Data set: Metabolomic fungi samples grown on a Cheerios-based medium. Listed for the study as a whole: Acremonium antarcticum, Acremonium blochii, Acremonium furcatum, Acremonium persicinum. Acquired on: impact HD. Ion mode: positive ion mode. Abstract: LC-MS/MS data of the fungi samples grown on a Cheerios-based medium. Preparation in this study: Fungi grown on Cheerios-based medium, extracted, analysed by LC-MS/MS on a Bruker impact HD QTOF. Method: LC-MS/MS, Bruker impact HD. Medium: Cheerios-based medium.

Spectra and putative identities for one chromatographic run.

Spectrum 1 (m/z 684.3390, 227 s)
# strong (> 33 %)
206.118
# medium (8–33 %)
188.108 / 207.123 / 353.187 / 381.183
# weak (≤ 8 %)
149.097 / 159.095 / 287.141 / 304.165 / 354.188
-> No annotation.

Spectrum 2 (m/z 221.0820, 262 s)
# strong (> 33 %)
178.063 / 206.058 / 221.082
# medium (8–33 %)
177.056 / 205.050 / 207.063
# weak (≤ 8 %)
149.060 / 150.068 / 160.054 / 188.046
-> Level 3: C12H12O4 | [M+H]+ | Eugenitin or isomer | Cc1cc(=O)c2c(O)c(C)c(OC)cc2o1. Compound class: Organoheterocyclic compounds / Benzopyrans.
Assigned peaks: 149.060 C9H9O2+ (loss of C3H4O2); 177.056 C10H9O3+ (loss of C2H4O); 178.063 C10H10O3+•; 205.050 C11H9O4+ (loss of CH4); 206.058 C11H10O4+•; 221.082 C12H13O4+ (precursor)

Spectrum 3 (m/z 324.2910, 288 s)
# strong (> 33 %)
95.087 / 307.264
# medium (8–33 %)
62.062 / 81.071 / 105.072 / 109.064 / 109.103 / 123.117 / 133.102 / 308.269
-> The ion is C20H38NO2+. Confidence 1.00.
Assigned peaks: 81.071 C6H9+; 95.087 C7H11+; 109.103 C8H13+; 123.117 C9H15+; 133.102 C10H13+; 307.264 C20H35O2+ (loss of NH3)

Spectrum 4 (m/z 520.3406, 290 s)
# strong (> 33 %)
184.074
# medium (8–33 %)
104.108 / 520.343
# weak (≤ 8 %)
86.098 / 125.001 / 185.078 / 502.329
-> [M+H]+ of LPC 18:2, C26H50NO7P (rule-based lipid annotation).
Assigned peaks: 104.108 C5H14NO+; 125.001 C2H6O4P+; 184.074 C5H15NO4P+; 520.343 C26H51NO7P+ (precursor)

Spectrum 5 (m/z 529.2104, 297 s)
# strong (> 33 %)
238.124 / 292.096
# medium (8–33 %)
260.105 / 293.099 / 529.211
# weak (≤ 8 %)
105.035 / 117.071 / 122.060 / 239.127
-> Formula C32H30N2O4, ion [M+Na]+. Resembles Asperphenamate (O=C(NC(COC(=O)C(Cc1ccccc1)NC(=O)c1ccccc1)Cc1ccccc1)c1ccccc1) but not peak for peak; possibly an isomer. Compound class: Organic acids and derivatives / Carboxylic acids and derivatives.
Assigned peaks: 105.035 C7H5O+; 117.071 C9H9+; 122.060 C7H8NO+; 238.124 C16H16NO+; 260.105 C16H15NNaO+; 292.096 C16H15NNaO3+; 529.211 C32H30N2NaO4+ (precursor)

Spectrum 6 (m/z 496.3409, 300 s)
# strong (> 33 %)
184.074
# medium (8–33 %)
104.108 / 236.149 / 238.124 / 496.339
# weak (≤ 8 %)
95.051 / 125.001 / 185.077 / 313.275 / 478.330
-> Lipid: LPC 16:0 (C24H50NO7P, [M+H]+). The spectrum gives chain length, not branching or attachment site.
Assigned peaks: 104.108 C5H14NO+; 125.001 C2H6O4P+; 184.074 C5H15NO4P+; 313.275 C19H37O3+; 478.330 C24H49NO6P+ (loss of H2O); 496.339 C24H51NO7P+ (precursor)

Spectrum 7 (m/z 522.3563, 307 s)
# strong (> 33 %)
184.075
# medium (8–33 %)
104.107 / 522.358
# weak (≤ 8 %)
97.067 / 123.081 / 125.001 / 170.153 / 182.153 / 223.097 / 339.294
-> Fragments are those of a lysophosphatidylcholine. Mass fits LPC 18:1, C26H52NO7P, as [M+H]+. The chain is known only by its carbons and double bonds.
Assigned peaks: 104.107 C5H14NO+; 125.001 C2H6O4P+; 184.075 C5H15NO4P+; 522.358 C26H53NO7P+ (precursor)

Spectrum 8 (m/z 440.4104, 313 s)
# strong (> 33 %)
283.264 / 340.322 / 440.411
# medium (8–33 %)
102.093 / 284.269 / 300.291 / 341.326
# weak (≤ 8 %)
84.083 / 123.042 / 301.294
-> Likely formula C27H53NO3 ([M+H]+, ion C27H54NO3+). Confidence 0.94.
Structure candidates for C27H53NO3 [M+H]+, most likely first: CCCCCCCCCCCCCCCC(=O)OCCN1C(C)(C)CC(O)CC1(C)C (in silico): 0.20; none of these: 0.80
Assigned peaks: 102.093 C5H12NO+; 283.264 C18H35O2+; 300.291 C18H38NO2+; 340.322 C21H42NO2+; 440.411 C27H54NO3+ (precursor)
